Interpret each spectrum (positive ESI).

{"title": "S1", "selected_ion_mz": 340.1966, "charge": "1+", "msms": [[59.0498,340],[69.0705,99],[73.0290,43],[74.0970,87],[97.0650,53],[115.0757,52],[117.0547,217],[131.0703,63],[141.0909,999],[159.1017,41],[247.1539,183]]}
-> C14H30NO8+; most likely C14H26O8 as [M+NH4]+. No structure assigned. Confidence 0.98. Retention time: 4.6 min.
Peak formulas, by exact mass: 247.1539 = C12H23O5+ (loss of C2H7NO3) | 159.1017 = C8H15O3+ | 141.0909 = C8H13O2+ | 131.0703 = C6H11O3+ | 117.0547 = C5H9O3+ | 115.0757 = C6H11O2+ | 97.0650 = C6H9O+ | 73.0290 = C3H5O2+ | 69.0705 = C5H9+ | 59.0498 = C3H7O+

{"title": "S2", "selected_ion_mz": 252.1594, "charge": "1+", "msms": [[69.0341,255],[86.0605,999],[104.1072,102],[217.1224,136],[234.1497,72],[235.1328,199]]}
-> C14H22NO3+; most likely C14H21NO3 as [M+H]+. No structure assigned. Confidence 0.90. Retention time: 4.6 min.
Peak formulas, by exact mass: 235.1328 = C14H19O3+ (loss of NH3) | 234.1497 = C14H20NO2+ (loss of H2O) | 217.1224 = C14H17O2+ (loss of H2O + NH3) | 104.1072 = C5H14NO+ | 86.0605 = C4H8NO+ | 69.0341 = C4H5O+

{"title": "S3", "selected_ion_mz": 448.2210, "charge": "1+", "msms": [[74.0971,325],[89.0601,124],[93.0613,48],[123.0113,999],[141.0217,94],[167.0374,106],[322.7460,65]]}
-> No annotation. Retention time: 4.7 min.

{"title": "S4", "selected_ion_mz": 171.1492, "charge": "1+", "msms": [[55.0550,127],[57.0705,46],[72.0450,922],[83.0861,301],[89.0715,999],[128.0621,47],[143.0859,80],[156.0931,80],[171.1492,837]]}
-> C9H19N2O+; most likely C9H18N2O as [M+H]+. No structure assigned. Confidence 0.91. Retention time: 4.7 min.
Structure candidates for C9H18N2O [M+H]+, most likely first: 37% 3-Cyclohexyl-1,1-dimethylurea, CN(C)C(=O)NC1CCCCC1 | 63% something else
Peak formulas, by exact mass: 171.1492 = precursor | 89.0715 = C3H9N2O+ (loss of C6H10) | 83.0861 = C6H11+ (loss of C3H8N2O) | 72.0450 = C3H6NO+ (loss of C6H13N) | 57.0705 = C4H9+ | 55.0550 = C4H7+

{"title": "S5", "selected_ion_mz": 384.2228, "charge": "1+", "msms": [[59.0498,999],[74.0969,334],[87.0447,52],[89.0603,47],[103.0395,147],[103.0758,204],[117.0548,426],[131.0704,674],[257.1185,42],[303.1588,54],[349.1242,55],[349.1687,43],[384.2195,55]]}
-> Composition C16H34NO9+; not identified further. Class: Carboxylic acids and derivatives. Confidence 0.98. Retention time: 4.7 min.
Peak formulas, by exact mass: 384.2195 = precursor | 131.0704 = C6H11O3+ | 117.0548 = C5H9O3+ | 103.0758 = C5H11O2+ | 103.0395 = C4H7O3+ | 89.0603 = C4H9O2+ | 87.0447 = C4H7O2+ | 59.0498 = C3H7O+

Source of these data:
Source given for the study: environmental samples
Instrument: Q Exactive HF
Preparation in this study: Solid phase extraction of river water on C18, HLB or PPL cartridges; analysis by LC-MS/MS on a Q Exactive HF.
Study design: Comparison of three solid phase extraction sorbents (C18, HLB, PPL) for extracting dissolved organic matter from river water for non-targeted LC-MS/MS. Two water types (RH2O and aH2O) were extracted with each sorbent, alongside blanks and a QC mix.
This injection: extract: HLB solid phase extraction; material: river water dissolved organic matter
Dataset: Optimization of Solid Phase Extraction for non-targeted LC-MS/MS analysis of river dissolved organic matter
